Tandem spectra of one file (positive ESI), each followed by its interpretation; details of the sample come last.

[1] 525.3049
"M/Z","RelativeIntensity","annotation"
"81.070","2.1",""
"185.042","30.8","C6H10NaO5+"
"345.240","17.9","C20H34NaO3+"
"346.243","2.0",""
"363.250","75.6","C20H36NaO4+"
"364.254","8.5",""
"445.292","3.9","C25H42NaO5+ (CH4O4 lost)"
"463.303","9.0","C25H44NaO6+ (CH2O3 lost)"
"469.009","4.1",""
"507.293","7.9","C26H44NaO8+ (H2O lost)"
"525.303","100.0","precursor"
Which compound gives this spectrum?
Ion C26H46NaO9+, likely [M+Na]+ of C26H46O9; structure open. Likely class: Prenol lipids. RT = 4.7 min

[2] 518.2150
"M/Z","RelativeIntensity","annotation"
"240.100","3.5",""
"268.131","2.6",""
"326.152","2.1",""
"347.149","3.1",""
"365.159","6.8","C19H25O7+"
"383.170","9.3",""
"410.210","2.7",""
"428.219","8.6","C26H31NNaO3+ (C2H2O4 lost)"
"430.199","8.3","C25H29NNaO4+ (C3H4O3 lost)"
"438.205","2.9",""
"456.214","20.8","C27H31NNaO4+ (CH2O3 lost)"
"457.218","3.0",""
"474.225","100.0","C27H33NNaO5+ (CO2 lost)"
"475.228","14.1",""
"518.215","83.4","precursor"
Best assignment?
Ion formula C28H33NNaO7+; adduct and structure open. Likely class: Cytochalasans. RT = 5.4 min

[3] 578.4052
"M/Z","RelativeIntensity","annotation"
"71.049","9.2","C4H7O+"
"95.086","13.9","C7H11+"
"107.086","11.1","C8H11+"
"109.101","14.8","C8H13+"
"121.101","20.7","C9H13+"
"123.117","9.3","C9H15+"
"125.096","8.4","C8H13O+"
"127.112","41.5","C8H15O+"
"133.101","8.6","C10H13+"
"135.117","10.2","C10H15+"
"177.164","13.7","C13H21+"
"231.175","11.8","C16H23O+"
"245.190","66.2","C17H25O+"
"257.190","46.2","C18H25O+"
"271.206","8.8","C19H27O+"
"421.346","12.3","C30H45O+"
"439.357","100.0","C30H47O2+"
"440.360","18.5",""
Best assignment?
Ion formula C33H56NO7+; adduct and structure open. RT = 6.5 min

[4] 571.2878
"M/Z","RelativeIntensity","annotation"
"95.085","3.3","C7H11+"
"107.085","2.6","C8H11+"
"120.966","3.0",""
"191.107","5.6","C12H15O2+"
"225.165","2.9","C17H21+"
"267.175","3.1","C19H23O+"
"285.186","6.2","C19H25O2+"
"316.669","2.7",""
"429.260","8.4","C24H38NaO5+"
"430.264","3.9",""
"466.301","3.0",""
"467.275","12.4",""
"485.287","27.5","C27H42NaO6+ (C3H2O3 lost)"
"486.290","3.2",""
"509.290","3.9",""
"527.298","8.9","C29H44NaO7+ (CO2 lost)"
"553.277","4.6","C30H42NaO8+ (H2O lost)"
"571.286","100.0","precursor"
What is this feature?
Ion C30H44NaO9+, likely [M+Na]+ of C30H44O9; structure open. RT = 5.5 min

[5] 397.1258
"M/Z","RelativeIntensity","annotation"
"161.060","3.5",""
"167.107","2.0",""
"179.070","59.7","C10H11O3+"
"180.074","3.5",""
"201.052","52.7","C10H10NaO3+"
"202.056","3.6",""
"219.063","100.0","C10H12NaO4+"
"220.066","6.7",""
"242.079","2.6",""
"260.089","5.0",""
"337.107","2.0",""
Annotation?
Ion C20H22NaO7+, likely [M+Na]+ of C20H22O7; structure open. RT = 5.0 min

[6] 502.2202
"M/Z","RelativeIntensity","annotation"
"240.101","3.1",""
"268.131","2.6",""
"349.165","6.0","C19H25O6+"
"367.175","20.8","C20H26NNaO4+•"
"368.178","2.9",""
"440.219","5.5","C27H31NNaO3+ (CH2O3 lost)"
"458.230","100.0","C27H33NNaO4+ (CO2 lost)"
"459.233","16.5",""
"502.219","24.9","precursor"
What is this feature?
Ion C28H33NNaO6+, likely [M+Na]+ of C28H33NO6; structure open. RT = 6.1 min.
Candidates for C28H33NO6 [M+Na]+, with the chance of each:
0.09 CC1C=COC(=O)OC23C(O)=NC(Cc4ccccc4)C2C(C)C2(C)OC2C3C=CCC(C)C1=O
0.03 CC1=C(C)C2C(Cc3ccccc3)NC(=O)C23OC(=O)OC=CC(C)C(=O)C(C)CC=CC3C1O (in silico)
0.88 not listed

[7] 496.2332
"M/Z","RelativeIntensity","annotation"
"91.054","58.0","C7H7+"
"120.081","69.4","C8H10N+"
"135.080","19.9","C9H11O+"
"139.075","18.0",""
"159.080","27.9","C11H11O+"
"200.107","25.3","C13H14NO+"
"240.138","18.5","C16H18NO+"
"247.150","19.4",""
"258.149","19.8","C16H20NO2+"
"264.138","18.3","C18H18NO+"
"290.154","22.3","C20H20NO+"
"388.227","20.1",""
"398.211","27.9","C27H28NO2+ (CH6O5 lost)"
"406.237","17.9",""
"416.222","61.4","C27H30NO3+ (CH4O4 lost)"
"434.232","100.0","C27H32NO4+ (CH2O3 lost)"
"435.236","19.7",""
"452.243","18.5",""
Identity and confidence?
Tentative: Cytochalasine (C28H33NO7, [M+H]+), O=C1C(C)CC=CC2C3OC3(C)C(C)C3C(Cc4ccccc4)NC(=O)C23OC(=O)OC=CC1(C)O, or a close isomer. (Alkaloids and derivatives > Cytochalasans). RT = 5.4 min

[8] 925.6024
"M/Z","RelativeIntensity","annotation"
"85.065","5.0","C5H9O+"
"107.086","6.2","C8H11+"
"113.060","6.3","C6H9O2+"
"161.096","9.2","C11H13O+"
"173.096","8.5","C12H13O+"
"191.107","35.5","C12H15O2+"
"203.107","9.2","C13H15O2+"
"225.164","24.2","C17H21+"
"249.164","16.9","C19H21+"
"267.174","36.8","C19H23O+"
"285.185","64.0","C19H25O2+"
"286.189","8.5",""
"303.195","17.8","C19H27O3+"
"387.253","15.2","C24H35O4+"
"445.295","68.1","C27H41O5+"
"446.298","9.7",""
"463.305","100.0","C27H43O6+"
"464.308","15.4",""
What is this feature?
Ion formula C54H85O12+; adduct and structure open. Likely class: Steroids and steroid derivatives. RT = 5.4 min

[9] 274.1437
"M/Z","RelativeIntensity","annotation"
"95.086","7.2","C7H11+"
"162.055","9.7","C9H8NO2+"
"173.096","2.6",""
"174.055","3.2",""
"228.138","2.0",""
"238.122","3.5",""
"256.133","100.0","C16H18NO2+ (H2O lost)"
"257.081","2.8",""
"257.136","10.6",""
"274.143","7.4","precursor"
Identity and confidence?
Ion C16H20NO3+, likely [M+H]+ of C16H19NO3; structure open. RT = 4.8 min

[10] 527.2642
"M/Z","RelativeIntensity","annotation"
"67.054","19.5","C5H7+"
"85.065","9.8","C5H9O+"
"95.049","64.8","C6H7O+"
"97.065","9.9","C6H9O+"
"113.060","33.5","C6H9O2+"
"119.086","9.5","C9H11+"
"123.080","10.8","C8H11O+"
"137.060","8.6","C8H9O2+"
"189.091","14.0","C12H13O2+"
"263.144","9.9","C19H19O+"
"265.159","9.6","C19H21O+"
"281.154","50.4","C19H21O2+"
"309.185","58.8","C21H25O2+"
"311.201","13.5","C21H27O2+"
"405.242","100.0","C27H33O3+"
"406.245","15.2",""
"423.248","12.3",""
"509.253","45.6","C30H37O7+ (H2O lost)"
What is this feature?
Ion formula C30H39O8+; adduct and structure open. RT = 5.5 min

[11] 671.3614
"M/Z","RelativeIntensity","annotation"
"81.070","1.8","C6H9+"
"185.042","3.2","C6H10NaO5+"
"429.296","2.7",""
"447.308","11.2","C25H44NaO5+"
"448.313","2.0",""
"465.319","3.9","C25H46NaO6+"
"491.298","1.7","C26H44NaO7+"
"508.296","1.7",""
"509.307","8.2","C26H46NaO8+"
"527.320","2.1","C26H48NaO9+"
"529.347","3.0",""
"547.360","7.9","C30H52NaO7+"
"591.350","3.9","C31H52NaO9+ (CH4O4 lost)"
"609.360","15.3","C31H54NaO10+ (CH2O3 lost)"
"610.364","3.0",""
"611.339","2.3","C30H52NaO11+ (C2H4O2 lost)"
"653.351","5.1","C32H54NaO12+ (H2O lost)"
"671.361","100.0","precursor"
What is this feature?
Ion C32H56NaO13+, likely [M+Na]+ of C32H56O13; structure open. RT = 5.0 min

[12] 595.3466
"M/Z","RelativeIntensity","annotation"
"73.028","21.2","C3H5O2+"
"81.070","10.7","C6H9+"
"85.065","10.4","C5H9O+"
"107.086","11.6","C8H11+"
"161.096","20.7","C11H13O+"
"171.117","11.3","C13H15+"
"173.096","19.2","C12H13O+"
"191.107","62.2","C12H15O2+"
"203.107","12.3","C13H15O2+"
"225.164","38.8","C17H21+"
"249.164","23.1","C19H21+"
"267.174","52.5","C19H23O+"
"285.185","100.0","C19H25O2+"
"286.189","11.6",""
"303.195","23.8","C19H27O3+"
"387.253","20.0","C24H35O4+"
"445.295","69.2","C27H41O5+"
"463.305","70.8","C27H43O6+"
What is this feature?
Ion C32H51O10+, likely [M+H]+ of C32H50O10; structure open. Likely class: Steroids and steroid derivatives. RT = 4.9 min

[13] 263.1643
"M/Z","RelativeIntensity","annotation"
"69.070","17.6",""
"91.054","23.7","C7H7+"
"95.086","19.9","C7H11+"
"121.101","21.0","C9H13+"
"133.101","20.0","C10H13+"
"137.096","36.1","C9H13O+"
"147.117","22.8","C11H15+"
"157.101","34.7","C12H13+"
"161.096","19.5","C11H13O+"
"161.132","23.4","C12H17+"
"173.096","20.4","C12H13O+ (C4H10O2 lost)"
"175.148","25.9","C13H19+ (C3H4O3 lost)"
"185.132","18.9","C14H17+ (C2H6O3 lost)"
"199.148","31.7","C15H19+ (CH2O2 + H2O lost)"
"203.143","65.6","C14H19O+ (C2H4O2 lost)"
"217.159","27.6","C15H21O+ (CH2O2 lost)"
"245.154","40.4","C16H21O2+ (H2O lost)"
"263.162","100.0","precursor"
Best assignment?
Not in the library, but it fragments like Damsin (C=C1C(=O)OC2C1CCC(C)C1CCC(=O)C12C) offset by +14.0157 = +CH2. Formula C16H22O3, [M+H]+. The link is tentative. RT = 5.1 min

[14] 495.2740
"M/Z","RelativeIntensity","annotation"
"95.049","21.5","C6H7O+"
"97.065","26.0","C6H9O+"
"113.060","64.6","C6H9O2+"
"119.086","16.8","C9H11+"
"123.080","11.5","C8H11O+"
"133.101","10.8","C10H13+"
"143.086","17.7","C11H11+"
"171.117","19.1","C13H15+"
"173.096","14.0","C12H13O+"
"249.165","11.6","C19H21+"
"267.174","72.3","C19H23O+"
"295.205","100.0","C21H27O+"
"296.209","13.1",""
"297.221","21.9","C21H29O+"
"323.200","13.2","C22H27O2+"
"391.263","61.2","C27H35O2+"
"451.284","16.4","C29H39O4+ (CO2 lost)"
"495.274","24.7","precursor"
What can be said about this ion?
Ion formula probably C30H39O6+. This ion alone may not settle the call. RT = 5.8 min

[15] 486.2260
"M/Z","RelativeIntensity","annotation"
"105.034","12.0","C7H5O+"
"169.050","3.2","C8H9O4+"
"185.133","3.0","C14H17+"
"191.107","4.5","C12H15O2+"
"215.180","2.6","C16H23+"
"225.164","6.6","C17H21+"
"243.174","9.1","C17H23O+"
"267.174","4.2","C19H23O+"
"285.185","6.9","C19H25O2+"
"333.170","4.9","C19H25O5+"
"351.181","2.9","C20H26NNaO3+•"
"395.222","2.5","C25H31O4+ (C3H2NNaO lost)"
"424.225","4.7","C27H31NNaO2+ (CH2O3 lost)"
"442.235","20.2","C27H33NNaO3+ (CO2 lost)"
"443.195","2.5",""
"443.249","2.5",""
"445.294","5.2",""
"486.225","100.0","precursor"
What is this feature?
Ion C28H33NNaO5+, likely [M+Na]+ of C28H33NO5; structure open. RT = 5.9 min

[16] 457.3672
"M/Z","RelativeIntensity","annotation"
"56.050","31.0",""
"71.049","14.6","C4H7O+"
"81.070","18.8","C6H9+"
"95.086","22.5","C7H11+"
"102.055","14.5",""
"107.086","18.8","C8H11+"
"109.101","28.9","C8H13+"
"119.086","100.0","C9H11+"
"121.101","22.2","C9H13+"
"127.112","26.2","C8H15O+"
"135.117","16.4","C10H15+"
"148.097","18.0",""
"194.102","54.2",""
"245.190","26.2","C17H25O+"
"257.190","20.8","C18H25O+"
"421.346","14.9","C30H45O+ (2 H2O lost)"
"439.358","25.0","C30H47O2+ (H2O lost)"
"457.367","15.7","precursor"
Annotation?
Ion formula C30H49O3+; adduct and structure open. RT = 6.4 min

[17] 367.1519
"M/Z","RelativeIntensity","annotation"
"57.034","4.5","C3H5O+"
"59.049","1.5","C3H7O+"
"81.070","1.8","C6H9+"
"93.070","1.4","C7H9+"
"95.086","1.7","C7H11+"
"107.086","1.2","C8H11+"
"109.101","1.5","C8H13+"
"123.044","14.9","C7H7O2+"
"137.060","1.8","C8H9O2+"
"157.122","2.1","C9H17O2+"
"163.076","1.5","C10H11O2+"
"165.091","6.5","C10H13O2+"
"167.107","2.0","C10H15O2+"
"209.044","5.6","C10H9O5+"
"283.169","2.4","C19H23O2+ (CHNaO3 lost)"
"307.202","2.4",""
"315.160","1.7","C19H23O4+ (CHNaO lost)"
"367.151","100.0","precursor"
Which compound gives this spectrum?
Ion C20H24NaO5+, likely [M+Na]+ of C20H24O5; structure open. RT = 5.1 min

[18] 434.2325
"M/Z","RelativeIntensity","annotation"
"91.054","42.7","C7H7+"
"120.081","38.4","C8H10N+"
"131.086","18.9","C10H11+"
"133.101","18.1","C10H13+"
"135.080","13.3","C9H11O+"
"149.096","14.1","C10H13O+"
"159.080","53.9","C11H11O+"
"200.107","13.7","C13H14NO+"
"226.122","14.1","C15H16NO+"
"236.106","13.6","C16H14NO+"
"240.138","11.9","C16H18NO+"
"258.149","20.3","C16H20NO2+"
"290.154","12.5","C20H20NO+"
"308.164","11.8","C20H22NO2+"
"388.227","15.4","C26H30NO2+ (CH2O2 lost)"
"398.211","17.3","C27H28NO2+ (2 H2O lost)"
"416.222","47.4","C27H30NO3+ (H2O lost)"
"434.232","100.0","precursor"
What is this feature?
Ion formula C27H32NO4+; adduct and structure open. Possibly formed in the source. RT = 5.4 min

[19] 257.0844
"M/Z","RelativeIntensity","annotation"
"109.065","5.2","C7H9O+"
"151.112","43.8","C10H15O+"
"152.115","2.5",""
"211.079","100.0","C11H15O2S+ (CH2O2 lost)"
"212.082","6.0",""
"239.074","17.7","C12H15O3S+ (H2O lost)"
"257.082","7.1","precursor"
Best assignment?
Ion C12H17O4S+, likely [M+H]+ of C12H16O4S; structure open. RT = 4.7 min

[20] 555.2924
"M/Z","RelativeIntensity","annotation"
"85.065","2.8","C5H9O+"
"113.060","2.2","C6H9O2+"
"127.000","2.2","C3H4NaO4+"
"251.179","3.8","C19H23+"
"269.190","6.0","C19H25O+"
"359.183","3.9","C19H28NaO5+"
"433.271","4.0","C27H38NaO3+"
"451.177","2.3",""
"451.280","12.1",""
"469.292","24.6","C27H42NaO5+ (C3H2O3 lost)"
"470.296","3.4",""
"475.282","6.5","C29H40NaO4+ (CH4O4 lost)"
"493.292","8.7","C29H42NaO5+ (CH2O3 lost)"
"511.303","5.4","C29H44NaO6+ (CO2 lost)"
"519.271","4.8",""
"537.282","46.6","C30H42NaO7+ (H2O lost)"
"538.286","9.6",""
"555.293","100.0","precursor"
Annotation?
Ion C30H44NaO8+, likely [M+Na]+ of C30H44O8; structure open. RT = 5.7 min

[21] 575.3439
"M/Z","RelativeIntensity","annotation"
"60.045","6.2","C2H6NO+"
"70.029","35.3","C3H4NO+"
"120.081","53.4","C8H10N+"
"162.091","7.2","C10H12NO+"
"198.222","100.0","C13H28N+"
"199.225","6.9",""
"207.113","42.7","C11H15N2O2+"
"235.108","7.8","C12H15N2O3+"
"240.232","7.2","C15H30NO+"
"267.243","10.0","C16H31N2O+"
"313.249","77.6","C17H33N2O3+"
"314.252","7.6",""
"341.244","11.4","C18H33N2O4+"
"387.300","16.3","C24H39N2O2+"
"410.265","18.4","C21H36N3O5+"
"415.295","7.1","C25H39N2O3+"
"428.275","9.7","C21H38N3O6+"
"547.349","7.7","C29H47N4O6+ (CO lost)"
What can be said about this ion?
Ion C30H47N4O7+, likely [M+H]+ of C30H46N4O7; structure open. Likely class: Carboxylic acids and derivatives. RT = 6.2 min

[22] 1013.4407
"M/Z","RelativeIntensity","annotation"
"365.159","4.7","C19H25O7+"
"383.170","6.3","C19H27O8+"
"428.219","6.3","C26H31NNaO3+"
"430.198","5.6","C25H29NNaO4+"
"456.214","14.2","C27H31NNaO4+"
"457.218","2.3",""
"474.224","70.0","C27H33NNaO5+"
"475.228","10.6",""
"518.214","100.0","C28H33NNaO7+"
"519.218","14.8",""
Best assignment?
Ion formula C56H66N2NaO14+; adduct and structure open. RT = 5.4 min

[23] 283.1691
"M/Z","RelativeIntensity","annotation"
"69.070","6.5","C5H9+"
"97.065","5.2","C6H9O+"
"143.086","11.7","C11H11+"
"153.091","4.6","C9H13O2+"
"155.085","4.4","C12H11+"
"169.101","29.2","C13H13+"
"181.101","13.6","C14H13+"
"183.117","27.6","C14H15+"
"195.117","17.1","C15H15+ (C4H8O2 lost)"
"209.096","8.0","C15H13O+ (C4H10O lost)"
"210.140","14.7","C16H18+•"
"221.132","10.6","C17H17+ (C2H6O2 lost)"
"223.114","6.5",""
"223.148","35.3","C17H19+ (C2H4O2 lost)"
"237.164","9.6","C18H21+ (CH2O2 lost)"
"247.148","11.4","C19H19+ (2 H2O lost)"
"265.159","31.1","C19H21O+ (H2O lost)"
"283.169","100.0","precursor"
Best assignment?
Ion formula C19H23O2+; adduct and structure open. RT = 4.8 min

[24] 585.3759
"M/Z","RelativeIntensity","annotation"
"127.000","2.2","C3H4NaO4+"
"481.366","2.4","C30H50NaO3+"
"499.376","12.8","C30H52NaO4+ (C3H2O3 lost)"
"500.378","2.0",""
"541.387","43.3","C32H54NaO5+ (CO2 lost)"
"542.390","7.2",""
"585.376","100.0","precursor"
What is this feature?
Ion C33H54NaO7+, likely [M+Na]+ of C33H54O7; structure open. RT = 6.1 min

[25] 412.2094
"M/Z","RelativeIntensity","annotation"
"69.070","1.3","C5H9+"
"81.070","1.3","C6H9+"
"85.065","2.7","C5H9O+"
"107.086","1.3","C8H11+"
"109.101","1.2","C8H13+"
"113.060","1.4","C6H9O2+"
"145.101","1.3","C11H13+"
"157.101","1.7","C12H13+"
"182.079","18.8","C7H13NNaO3+"
"182.116","1.6",""
"214.107","2.6","C10H16NO4+"
"251.180","3.4","C19H23+"
"253.195","2.0","C19H25+"
"269.190","4.4","C19H25O+"
"270.193","1.5",""
"337.071","1.7",""
"393.277","1.5",""
"412.209","100.0","precursor"
Which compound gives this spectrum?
Ion C22H31NNaO5+, likely [M+Na]+ of C22H31NO5; structure open. RT = 5.5 min

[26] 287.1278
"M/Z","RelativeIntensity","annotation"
"67.054","3.7","C5H7+"
"69.034","3.6","C4H5O+"
"79.054","5.5","C6H7+"
"95.049","5.6","C6H7O+"
"95.086","3.5","C7H11+"
"107.086","13.4","C8H11+"
"113.060","25.8","C6H9O2+"
"117.070","3.6","C9H9+"
"123.044","13.4","C7H7O2+"
"133.065","3.7","C9H9O+"
"135.080","8.4","C9H11O+"
"137.060","10.6","C8H9O2+"
"151.075","26.4","C9H11O2+"
"163.075","7.0","C10H11O2+"
"165.055","5.0","C9H9O3+"
"227.106","5.1","C15H15O2+ (C2H4O2 lost)"
"247.094","17.7",""
"287.128","100.0","precursor"
Identity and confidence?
Ion formula C17H19O4+; adduct and structure open. RT = 4.7 min

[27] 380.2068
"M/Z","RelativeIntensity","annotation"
"67.054","55.9","C5H7+"
"81.070","83.5","C6H9+"
"93.070","43.8","C7H9+"
"95.086","86.5","C7H11+"
"109.101","63.5","C8H13+"
"123.044","71.1","C7H7O2+"
"125.060","62.5","C7H9O2+"
"137.060","45.2","C8H9O2+"
"144.081","48.4",""
"161.108","43.8",""
"163.075","48.2","C10H11O2+"
"165.091","52.3","C10H13O2+"
"183.102","86.4","C10H15O3+"
"191.070","63.4","C11H11O3+"
"198.112","100.0","C10H16NO3+"
"199.966","74.5",""
"263.237","63.0",""
"327.159","63.0","C20H23O4+ (2 H2O + NH3 lost)"
What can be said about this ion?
Ion formula C20H30NO6+; adduct and structure open. RT = 5.3 min

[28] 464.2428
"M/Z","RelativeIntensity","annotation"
"71.049","35.1","C4H7O+"
"81.070","15.1","C6H9+"
"83.049","19.4","C5H7O+"
"91.054","42.8","C7H7+"
"99.044","42.1","C5H7O2+"
"120.081","49.8","C8H10N+"
"127.039","100.0","C6H7O3+"
"143.086","14.7","C11H11+"
"145.101","17.8","C11H13+"
"161.096","27.6","C11H13O+"
"173.132","31.3","C13H17+"
"189.091","16.4","C12H13O2+"
"258.149","31.9","C16H20NO2+"
"320.201","36.0","C22H26NO+"
"338.211","48.2","C22H28NO2+"
"428.222","17.7","C28H30NO3+ (2 H2O lost)"
"446.233","32.1","C28H32NO4+ (H2O lost)"
"464.243","13.9","precursor"
Best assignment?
Ion formula C28H34NO5+; adduct and structure open. RT = 5.9 min

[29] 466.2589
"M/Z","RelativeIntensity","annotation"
"91.054","43.3","C7H7+"
"95.085","24.4","C7H11+"
"107.086","25.3","C8H11+"
"119.086","27.5","C9H11+"
"120.081","75.2","C8H10N+"
"145.101","29.2","C11H13+"
"201.128","19.8","C14H17O+"
"258.149","40.3","C16H20NO2+"
"266.154","21.4","C18H20NO+"
"287.199","27.6",""
"294.149","22.2","C19H20NO2+"
"305.210","31.6","C19H29O3+"
"308.165","20.2","C20H22NO2+"
"348.196","85.8","C23H26NO2+"
"366.206","100.0","C23H28NO3+"
"430.238","36.0","C28H32NO3+ (2 H2O lost)"
"448.249","33.6","C28H34NO4+ (H2O lost)"
"466.259","27.3","precursor"
Identity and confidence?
Ion formula C28H36NO5+; adduct and structure open. RT = 5.8 min

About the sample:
Organism: Alternaria
Instrument: Q Exactive
Material: fungal culture extract
Method: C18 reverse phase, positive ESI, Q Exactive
Extract: ethyl acetate
Time: 3 weeks
Study: Chemical and Genetic Fungal Diversity
Tags: LCMS, ALTERNARIA
